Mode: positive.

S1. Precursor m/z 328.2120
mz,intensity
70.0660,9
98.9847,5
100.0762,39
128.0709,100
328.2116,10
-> Composition C17H30NO5+; not identified further. Likely class: Carboxylic acids and derivatives. Confidence 0.90. CE 27.5.
Peaks:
- m/z 70.0660 C4H8N+
- m/z 100.0762 C5H10NO+
- m/z 128.0709 C6H10NO2+
- m/z 328.2116 C17H30NO5+ (precursor)

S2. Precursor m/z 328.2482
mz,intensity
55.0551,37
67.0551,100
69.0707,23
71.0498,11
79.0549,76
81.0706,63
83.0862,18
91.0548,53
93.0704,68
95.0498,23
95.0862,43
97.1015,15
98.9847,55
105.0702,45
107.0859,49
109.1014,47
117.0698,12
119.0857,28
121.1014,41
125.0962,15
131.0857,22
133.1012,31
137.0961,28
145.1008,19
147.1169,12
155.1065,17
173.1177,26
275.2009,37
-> Likely formula C18H30O4 ([M+NH4]+, ion C18H34NO4+). Confidence 0.95. CE 27.5.
Peaks:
- m/z 55.0551 C4H7+
- m/z 67.0551 C5H7+
- m/z 69.0707 C5H9+
- m/z 71.0498 C4H7O+
- m/z 79.0549 C6H7+
- m/z 81.0706 C6H9+
- m/z 83.0862 C6H11+
- m/z 91.0548 C7H7+
- m/z 93.0704 C7H9+
- m/z 95.0498 C6H7O+
- m/z 95.0862 C7H11+
- m/z 97.1015 C7H13+
- m/z 105.0702 C8H9+
- m/z 107.0859 C8H11+
- m/z 109.1014 C8H13+
- m/z 117.0698 C9H9+
- m/z 119.0857 C9H11+
- m/z 121.1014 C9H13+
- m/z 125.0962 C8H13O+
- m/z 131.0857 C10H11+
- m/z 133.1012 C10H13+
- m/z 137.0961 C9H13O+
- m/z 145.1008 C11H13+
- m/z 147.1169 C11H15+
- m/z 155.1065 C9H15O2+
- m/z 173.1177 C9H17O3+
- m/z 275.2009 C18H27O2+ loss of 2 H2O + NH3

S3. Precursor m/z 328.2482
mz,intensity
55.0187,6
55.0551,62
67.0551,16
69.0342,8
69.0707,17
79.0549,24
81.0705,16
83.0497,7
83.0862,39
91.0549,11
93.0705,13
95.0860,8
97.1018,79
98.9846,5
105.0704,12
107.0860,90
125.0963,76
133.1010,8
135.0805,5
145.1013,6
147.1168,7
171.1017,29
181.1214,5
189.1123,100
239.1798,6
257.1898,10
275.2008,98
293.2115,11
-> Likely formula C18H30O4 ([M+NH4]+, ion C18H34NO4+). Confidence 0.96. CE 27.5.
Peaks:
- m/z 55.0187 C3H3O+
- m/z 55.0551 C4H7+
- m/z 67.0551 C5H7+
- m/z 69.0342 C4H5O+
- m/z 69.0707 C5H9+
- m/z 79.0549 C6H7+
- m/z 81.0705 C6H9+
- m/z 83.0497 C5H7O+
- m/z 83.0862 C6H11+
- m/z 91.0549 C7H7+
- m/z 93.0705 C7H9+
- m/z 95.0860 C7H11+
- m/z 97.1018 C7H13+
- m/z 105.0704 C8H9+
- m/z 107.0860 C8H11+
- m/z 125.0963 C8H13O+
- m/z 133.1010 C10H13+
- m/z 135.0805 C9H11O+
- m/z 145.1013 C11H13+
- m/z 147.1168 C11H15+
- m/z 171.1017 C9H15O3+
- m/z 189.1123 C9H17O4+
- m/z 239.1798 C18H23+ loss of H11NO4
- m/z 257.1898 C18H25O+ loss of H9NO3
- m/z 275.2008 C18H27O2+ loss of 2 H2O + NH3
- m/z 293.2115 C18H29O3+ loss of H2O + NH3

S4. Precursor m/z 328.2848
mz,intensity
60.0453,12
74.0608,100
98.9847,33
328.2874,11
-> Composition C19H38NO3+; not identified further. Confidence 1.00. CE 27.5.
Peaks:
- m/z 60.0453 C2H6NO+
- m/z 74.0608 C3H8NO+
- m/z 328.2874 C19H38NO3+ (precursor)

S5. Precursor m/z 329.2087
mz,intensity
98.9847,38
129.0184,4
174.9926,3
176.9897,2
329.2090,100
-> No annotation. CE 27.5.

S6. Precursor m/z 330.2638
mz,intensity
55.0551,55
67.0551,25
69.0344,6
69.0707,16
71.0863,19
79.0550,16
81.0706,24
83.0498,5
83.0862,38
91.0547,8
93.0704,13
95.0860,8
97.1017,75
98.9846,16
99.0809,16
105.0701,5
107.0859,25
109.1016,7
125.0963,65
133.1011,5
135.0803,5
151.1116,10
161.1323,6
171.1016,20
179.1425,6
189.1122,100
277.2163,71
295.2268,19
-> Likely formula C18H32O4 ([M+NH4]+, ion C18H36NO4+). Likely class: Fatty Acyls. Confidence 0.98. CE 27.5.
Peaks:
- m/z 55.0551 C4H7+
- m/z 67.0551 C5H7+
- m/z 69.0344 C4H5O+
- m/z 69.0707 C5H9+
- m/z 71.0863 C5H11+
- m/z 79.0550 C6H7+
- m/z 81.0706 C6H9+
- m/z 83.0498 C5H7O+
- m/z 83.0862 C6H11+
- m/z 91.0547 C7H7+
- m/z 93.0704 C7H9+
- m/z 95.0860 C7H11+
- m/z 97.1017 C7H13+
- m/z 99.0809 C6H11O+
- m/z 105.0701 C8H9+
- m/z 107.0859 C8H11+
- m/z 109.1016 C8H13+
- m/z 125.0963 C8H13O+
- m/z 133.1011 C10H13+
- m/z 135.0803 C9H11O+
- m/z 151.1116 C10H15O+
- m/z 161.1323 C12H17+
- m/z 171.1016 C9H15O3+
- m/z 189.1122 C9H17O4+
- m/z 277.2163 C18H29O2+ loss of 2 H2O + NH3
- m/z 295.2268 C18H31O3+ loss of H2O + NH3

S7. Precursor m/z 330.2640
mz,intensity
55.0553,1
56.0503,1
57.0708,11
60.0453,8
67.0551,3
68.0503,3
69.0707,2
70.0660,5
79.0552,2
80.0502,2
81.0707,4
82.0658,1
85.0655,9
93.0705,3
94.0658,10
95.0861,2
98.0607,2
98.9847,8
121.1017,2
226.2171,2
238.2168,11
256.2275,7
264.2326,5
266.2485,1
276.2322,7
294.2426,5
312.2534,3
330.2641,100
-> Composition C18H36NO4+; not identified further. Confidence 1.00. CE 27.5.
Peaks:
- m/z 55.0553 C4H7+
- m/z 56.0503 C3H6N+
- m/z 57.0708 C4H9+
- m/z 60.0453 C2H6NO+
- m/z 67.0551 C5H7+
- m/z 68.0503 C4H6N+
- m/z 69.0707 C5H9+
- m/z 70.0660 C4H8N+
- m/z 79.0552 C6H7+
- m/z 80.0502 C5H6N+
- m/z 81.0707 C6H9+
- m/z 82.0658 C5H8N+
- m/z 85.0655 C5H9O+
- m/z 93.0705 C7H9+
- m/z 94.0658 C6H8N+
- m/z 95.0861 C7H11+
- m/z 98.0607 C5H8NO+
- m/z 121.1017 C9H13+
- m/z 226.2171 C14H28NO+
- m/z 238.2168 C15H28NO+ loss of C3H8O3
- m/z 256.2275 C15H30NO2+ loss of C3H6O2
- m/z 264.2326 C17H30NO+ loss of CH6O3
- m/z 266.2485 C17H32NO+ loss of CH2O2 + H2O
- m/z 276.2322 C18H30NO+ loss of 3 H2O
- m/z 312.2534 C18H34NO3+ loss of H2O
- m/z 330.2641 C18H36NO4+ (precursor)

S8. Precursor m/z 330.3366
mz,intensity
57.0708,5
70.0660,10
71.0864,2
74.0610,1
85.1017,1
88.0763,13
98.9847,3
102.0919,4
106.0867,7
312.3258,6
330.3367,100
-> Composition C20H44NO2+; not identified further. Confidence 1.00. CE 27.5.
Peaks:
- m/z 57.0708 C4H9+
- m/z 71.0864 C5H11+
- m/z 85.1017 C6H13+
- m/z 330.3367 C20H44NO2+ (precursor)

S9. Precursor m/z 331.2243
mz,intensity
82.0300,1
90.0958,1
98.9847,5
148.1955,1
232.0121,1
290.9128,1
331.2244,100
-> No confident match or formula. CE 27.5.

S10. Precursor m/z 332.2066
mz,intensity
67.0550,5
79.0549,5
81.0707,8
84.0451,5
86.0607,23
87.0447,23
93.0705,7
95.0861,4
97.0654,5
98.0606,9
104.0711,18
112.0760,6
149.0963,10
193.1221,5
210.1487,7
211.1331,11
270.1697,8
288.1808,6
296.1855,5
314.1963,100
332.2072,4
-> Likely formula C16H29NO6 ([M+H]+, ion C16H30NO6+). Confidence 0.78. CE 27.5.
Peaks:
- m/z 67.0550 C5H7+
- m/z 79.0549 C6H7+
- m/z 81.0707 C6H9+
- m/z 84.0451 C4H6NO+
- m/z 86.0607 C4H8NO+
- m/z 87.0447 C4H7O2+
- m/z 93.0705 C7H9+
- m/z 95.0861 C7H11+
- m/z 97.0654 C6H9O+
- m/z 98.0606 C5H8NO+
- m/z 104.0711 C4H10NO2+
- m/z 112.0760 C6H10NO+
- m/z 149.0963 C10H13O+
- m/z 210.1487 C12H20NO2+
- m/z 211.1331 C12H19O3+
- m/z 288.1808 C14H26NO5+ loss of C2H4O
- m/z 314.1963 C16H28NO5+ loss of H2O
- m/z 332.2072 C16H30NO6+ (precursor)

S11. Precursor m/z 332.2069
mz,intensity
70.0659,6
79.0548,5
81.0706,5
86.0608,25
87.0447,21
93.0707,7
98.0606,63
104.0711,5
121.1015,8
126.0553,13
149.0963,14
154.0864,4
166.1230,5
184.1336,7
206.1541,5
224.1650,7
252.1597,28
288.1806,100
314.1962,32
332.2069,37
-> Likely formula C16H29NO6 ([M+H]+, ion C16H30NO6+). Likely class: Carboxylic acids and derivatives. Confidence 0.87. CE 27.5.
Peaks:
- m/z 70.0659 C4H8N+
- m/z 79.0548 C6H7+
- m/z 81.0706 C6H9+
- m/z 86.0608 C4H8NO+
- m/z 87.0447 C4H7O2+
- m/z 93.0707 C7H9+
- m/z 98.0606 C5H8NO+
- m/z 104.0711 C4H10NO2+
- m/z 121.1015 C9H13+
- m/z 126.0553 C6H8NO2+
- m/z 149.0963 C10H13O+
- m/z 154.0864 C8H12NO2+
- m/z 166.1230 C10H16NO+
- m/z 184.1336 C10H18NO2+
- m/z 206.1541 C13H20NO+
- m/z 224.1650 C13H22NO2+
- m/z 252.1597 C14H22NO3+ loss of C2H8O3
- m/z 288.1806 C14H26NO5+ loss of C2H4O
- m/z 314.1962 C16H28NO5+ loss of H2O
- m/z 332.2069 C16H30NO6+ (precursor)

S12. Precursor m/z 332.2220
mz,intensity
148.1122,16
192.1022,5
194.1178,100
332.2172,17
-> Composition C20H30NO3+; not identified further. Confidence 1.00. CE 27.5.
Peaks:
- m/z 148.1122 C10H14N+
- m/z 192.1022 C11H14NO2+
- m/z 194.1178 C11H16NO2+

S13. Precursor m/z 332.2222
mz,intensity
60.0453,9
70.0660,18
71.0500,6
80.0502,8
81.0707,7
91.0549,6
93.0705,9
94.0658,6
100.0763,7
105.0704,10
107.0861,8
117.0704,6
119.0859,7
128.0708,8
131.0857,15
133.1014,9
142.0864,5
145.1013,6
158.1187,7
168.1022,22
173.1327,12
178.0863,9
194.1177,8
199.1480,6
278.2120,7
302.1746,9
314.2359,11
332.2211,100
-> Composition C20H30NO3+; not identified further. Confidence 0.99. CE 27.5.
Peaks:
- m/z 60.0453 C2H6NO+
- m/z 70.0660 C4H8N+
- m/z 71.0500 C4H7O+
- m/z 80.0502 C5H6N+
- m/z 81.0707 C6H9+
- m/z 91.0549 C7H7+
- m/z 93.0705 C7H9+
- m/z 94.0658 C6H8N+
- m/z 100.0763 C5H10NO+
- m/z 105.0704 C8H9+
- m/z 107.0861 C8H11+
- m/z 117.0704 C9H9+
- m/z 119.0859 C9H11+
- m/z 128.0708 C6H10NO2+
- m/z 131.0857 C10H11+
- m/z 133.1014 C10H13+
- m/z 142.0864 C7H12NO2+
- m/z 145.1013 C11H13+
- m/z 158.1187 C8H16NO2+
- m/z 168.1022 C9H14NO2+
- m/z 173.1327 C13H17+
- m/z 178.0863 C10H12NO2+
- m/z 194.1177 C11H16NO2+
- m/z 199.1480 C15H19+
- m/z 278.2120 C17H28NO2+ loss of C3H2O
- m/z 332.2211 C20H30NO3+ (precursor)

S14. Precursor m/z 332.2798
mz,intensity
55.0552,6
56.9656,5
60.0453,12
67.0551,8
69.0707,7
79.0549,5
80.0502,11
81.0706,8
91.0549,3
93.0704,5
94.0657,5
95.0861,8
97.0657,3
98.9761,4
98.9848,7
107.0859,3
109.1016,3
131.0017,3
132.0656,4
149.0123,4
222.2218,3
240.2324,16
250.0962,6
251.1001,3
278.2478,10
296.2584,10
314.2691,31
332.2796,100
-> Likely formula C18H37NO4 ([M+H]+, ion C18H38NO4+). Confidence 0.98. CE 27.5.
Peaks:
- m/z 55.0552 C4H7+
- m/z 60.0453 C2H6NO+
- m/z 67.0551 C5H7+
- m/z 69.0707 C5H9+
- m/z 79.0549 C6H7+
- m/z 80.0502 C5H6N+
- m/z 81.0706 C6H9+
- m/z 91.0549 C7H7+
- m/z 93.0704 C7H9+
- m/z 94.0657 C6H8N+
- m/z 95.0861 C7H11+
- m/z 97.0657 C6H9O+
- m/z 107.0859 C8H11+
- m/z 109.1016 C8H13+
- m/z 132.0656 C5H10NO3+
- m/z 222.2218 C15H28N+
- m/z 240.2324 C15H30NO+ loss of C3H8O3
- m/z 278.2478 C18H32NO+ loss of 3 H2O
- m/z 296.2584 C18H34NO2+ loss of 2 H2O
- m/z 314.2691 C18H36NO3+ loss of H2O
- m/z 332.2796 C18H38NO4+ (precursor)

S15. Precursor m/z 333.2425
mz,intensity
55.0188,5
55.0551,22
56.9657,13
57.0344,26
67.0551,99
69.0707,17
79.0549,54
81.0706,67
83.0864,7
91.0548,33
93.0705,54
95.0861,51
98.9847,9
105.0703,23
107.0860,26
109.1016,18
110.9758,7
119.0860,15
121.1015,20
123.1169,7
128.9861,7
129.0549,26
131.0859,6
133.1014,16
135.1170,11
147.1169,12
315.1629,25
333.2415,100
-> Composition C21H33O3+; not identified further. Confidence 1.00. CE 27.5.
Peaks:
- m/z 55.0188 C3H3O+
- m/z 55.0551 C4H7+
- m/z 57.0344 C3H5O+
- m/z 67.0551 C5H7+
- m/z 69.0707 C5H9+
- m/z 79.0549 C6H7+
- m/z 81.0706 C6H9+
- m/z 83.0864 C6H11+
- m/z 91.0548 C7H7+
- m/z 93.0705 C7H9+
- m/z 95.0861 C7H11+
- m/z 105.0703 C8H9+
- m/z 107.0860 C8H11+
- m/z 109.1016 C8H13+
- m/z 119.0860 C9H11+
- m/z 121.1015 C9H13+
- m/z 123.1169 C9H15+
- m/z 129.0549 C6H9O3+
- m/z 131.0859 C10H11+
- m/z 133.1014 C10H13+
- m/z 135.1170 C10H15+
- m/z 147.1169 C11H15+
- m/z 333.2415 C21H33O3+ (precursor)

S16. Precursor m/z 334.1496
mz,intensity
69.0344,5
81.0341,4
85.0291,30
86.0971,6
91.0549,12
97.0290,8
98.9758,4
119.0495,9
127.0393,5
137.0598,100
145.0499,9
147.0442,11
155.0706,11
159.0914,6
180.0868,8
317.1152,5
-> Composition C14H24NO8+; not identified further. Likely class: Organooxygen compounds. Confidence 1.00. CE 27.5.
Peaks:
- m/z 69.0344 C4H5O+
- m/z 81.0341 C5H5O+
- m/z 85.0291 C4H5O2+
- m/z 91.0549 C7H7+
- m/z 97.0290 C5H5O2+
- m/z 119.0495 C8H7O+
- m/z 127.0393 C6H7O3+
- m/z 137.0598 C8H9O2+
- m/z 145.0499 C6H9O4+
- m/z 147.0442 C9H7O2+
- m/z 155.0706 C8H11O3+
- m/z 180.0868 C6H14NO5+

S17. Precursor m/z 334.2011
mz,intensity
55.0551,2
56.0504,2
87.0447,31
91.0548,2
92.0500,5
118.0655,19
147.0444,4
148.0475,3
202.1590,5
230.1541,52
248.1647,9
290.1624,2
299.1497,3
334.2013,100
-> Composition C19H28NO4+; not identified further. Confidence 0.99. CE 27.5.
Peaks:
- m/z 55.0551 C4H7+
- m/z 56.0504 C3H6N+
- m/z 87.0447 C4H7O2+
- m/z 91.0548 C7H7+
- m/z 92.0500 C6H6N+
- m/z 118.0655 C8H8N+
- m/z 147.0444 C9H7O2+
- m/z 202.1590 C14H20N+
- m/z 230.1541 C15H20NO+
- m/z 248.1647 C15H22NO2+ loss of C4H6O2
- m/z 334.2013 C19H28NO4+ (precursor)

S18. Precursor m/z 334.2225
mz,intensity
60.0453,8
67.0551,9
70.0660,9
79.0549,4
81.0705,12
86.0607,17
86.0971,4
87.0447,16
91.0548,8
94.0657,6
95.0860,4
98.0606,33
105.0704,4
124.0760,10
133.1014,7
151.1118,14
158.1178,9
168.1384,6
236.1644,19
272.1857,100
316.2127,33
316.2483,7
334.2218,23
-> Likely formula C16H31NO6 ([M+H]+, ion C16H32NO6+). Confidence 0.98. CE 27.5.
Peaks:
- m/z 60.0453 C2H6NO+
- m/z 67.0551 C5H7+
- m/z 70.0660 C4H8N+
- m/z 79.0549 C6H7+
- m/z 81.0705 C6H9+
- m/z 86.0607 C4H8NO+
- m/z 86.0971 C5H12N+
- m/z 87.0447 C4H7O2+
- m/z 91.0548 C7H7+
- m/z 94.0657 C6H8N+
- m/z 95.0860 C7H11+
- m/z 98.0606 C5H8NO+
- m/z 105.0704 C8H9+
- m/z 124.0760 C7H10NO+
- m/z 133.1014 C10H13+
- m/z 151.1118 C10H15O+
- m/z 158.1178 C8H16NO2+
- m/z 168.1384 C10H18NO+
- m/z 236.1644 C14H22NO2+ loss of C2H10O4
- m/z 272.1857 C14H26NO4+ loss of C2H6O2
- m/z 316.2127 C16H30NO5+ loss of H2O
- m/z 334.2218 C16H32NO6+ (precursor)

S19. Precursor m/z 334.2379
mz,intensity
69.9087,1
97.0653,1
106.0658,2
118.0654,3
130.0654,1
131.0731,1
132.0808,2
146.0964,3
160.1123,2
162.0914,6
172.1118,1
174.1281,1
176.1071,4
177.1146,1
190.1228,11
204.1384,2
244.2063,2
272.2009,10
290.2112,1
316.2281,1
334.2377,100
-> Likely formula C20H31NO3 ([M+H]+, ion C20H32NO3+). Confidence 0.84. CE 27.5.
Peaks:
- m/z 97.0653 C6H9O+
- m/z 106.0658 C7H8N+
- m/z 118.0654 C8H8N+
- m/z 130.0654 C9H8N+
- m/z 131.0731 C9H9N+•
- m/z 132.0808 C9H10N+
- m/z 146.0964 C10H12N+
- m/z 160.1123 C11H14N+
- m/z 162.0914 C10H12NO+
- m/z 172.1118 C12H14N+
- m/z 174.1281 C12H16N+
- m/z 176.1071 C11H14NO+
- m/z 190.1228 C12H16NO+
- m/z 204.1384 C13H18NO+
- m/z 244.2063 C17H26N+ loss of C3H6O3
- m/z 272.2009 C18H26NO+ loss of C2H6O2
- m/z 316.2281 C20H30NO2+ loss of H2O
- m/z 334.2377 C20H32NO3+ (precursor)

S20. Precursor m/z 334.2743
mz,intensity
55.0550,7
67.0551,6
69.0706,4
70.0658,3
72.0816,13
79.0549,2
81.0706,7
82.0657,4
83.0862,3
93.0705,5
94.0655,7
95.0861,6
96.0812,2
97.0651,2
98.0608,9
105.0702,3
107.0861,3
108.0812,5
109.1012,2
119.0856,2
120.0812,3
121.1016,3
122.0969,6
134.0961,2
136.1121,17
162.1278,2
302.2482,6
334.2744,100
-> Composition C21H36NO2+; not identified further. Confidence 0.98. CE 27.5.
Peaks:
- m/z 55.0550 C4H7+
- m/z 67.0551 C5H7+
- m/z 69.0706 C5H9+
- m/z 70.0658 C4H8N+
- m/z 72.0816 C4H10N+
- m/z 79.0549 C6H7+
- m/z 81.0706 C6H9+
- m/z 82.0657 C5H8N+
- m/z 83.0862 C6H11+
- m/z 93.0705 C7H9+
- m/z 94.0655 C6H8N+
- m/z 95.0861 C7H11+
- m/z 96.0812 C6H10N+
- m/z 97.0651 C6H9O+
- m/z 98.0608 C5H8NO+
- m/z 105.0702 C8H9+
- m/z 107.0861 C8H11+
- m/z 108.0812 C7H10N+
- m/z 109.1012 C8H13+
- m/z 119.0856 C9H11+
- m/z 120.0812 C8H10N+
- m/z 121.1016 C9H13+
- m/z 122.0969 C8H12N+
- m/z 134.0961 C9H12N+
- m/z 136.1121 C9H14N+
- m/z 162.1278 C11H16N+
- m/z 302.2482 C20H32NO+ loss of CH4O
- m/z 334.2744 C21H36NO2+ (precursor)

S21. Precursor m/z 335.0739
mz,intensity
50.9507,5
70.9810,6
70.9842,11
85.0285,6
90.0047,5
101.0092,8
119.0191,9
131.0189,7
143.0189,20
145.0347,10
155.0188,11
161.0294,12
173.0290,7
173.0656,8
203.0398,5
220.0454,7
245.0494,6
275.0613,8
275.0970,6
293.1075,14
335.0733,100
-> No confident match or formula. CE 27.5.

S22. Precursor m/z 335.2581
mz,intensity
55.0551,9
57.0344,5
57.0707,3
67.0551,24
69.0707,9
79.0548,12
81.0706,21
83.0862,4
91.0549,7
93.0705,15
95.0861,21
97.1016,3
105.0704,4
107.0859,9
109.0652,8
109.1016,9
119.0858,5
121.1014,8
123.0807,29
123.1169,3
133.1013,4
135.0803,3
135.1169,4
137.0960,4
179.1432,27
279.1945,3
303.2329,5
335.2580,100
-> Composition C21H35O3+; not identified further. Confidence 1.00. CE 27.5.
Peaks:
- m/z 55.0551 C4H7+
- m/z 57.0344 C3H5O+
- m/z 57.0707 C4H9+
- m/z 67.0551 C5H7+
- m/z 69.0707 C5H9+
- m/z 79.0548 C6H7+
- m/z 81.0706 C6H9+
- m/z 83.0862 C6H11+
- m/z 91.0549 C7H7+
- m/z 93.0705 C7H9+
- m/z 95.0861 C7H11+
- m/z 97.1016 C7H13+
- m/z 105.0704 C8H9+
- m/z 107.0859 C8H11+
- m/z 109.0652 C7H9O+
- m/z 109.1016 C8H13+
- m/z 119.0858 C9H11+
- m/z 121.1014 C9H13+
- m/z 123.0807 C8H11O+
- m/z 123.1169 C9H15+
- m/z 133.1013 C10H13+
- m/z 135.0803 C9H11O+
- m/z 135.1169 C10H15+
- m/z 137.0960 C9H13O+
- m/z 179.1432 C12H19O+
- m/z 303.2329 C20H31O2+ loss of CH4O
- m/z 335.2580 C21H35O3+ (precursor)

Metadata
Organism listed for the study: Broussonetia papyrifera
Mass spectrometer: Q Exactive
Dataset: Reference metabolome of Broussonetia papyrifera, several tissues, redundant spectra removed
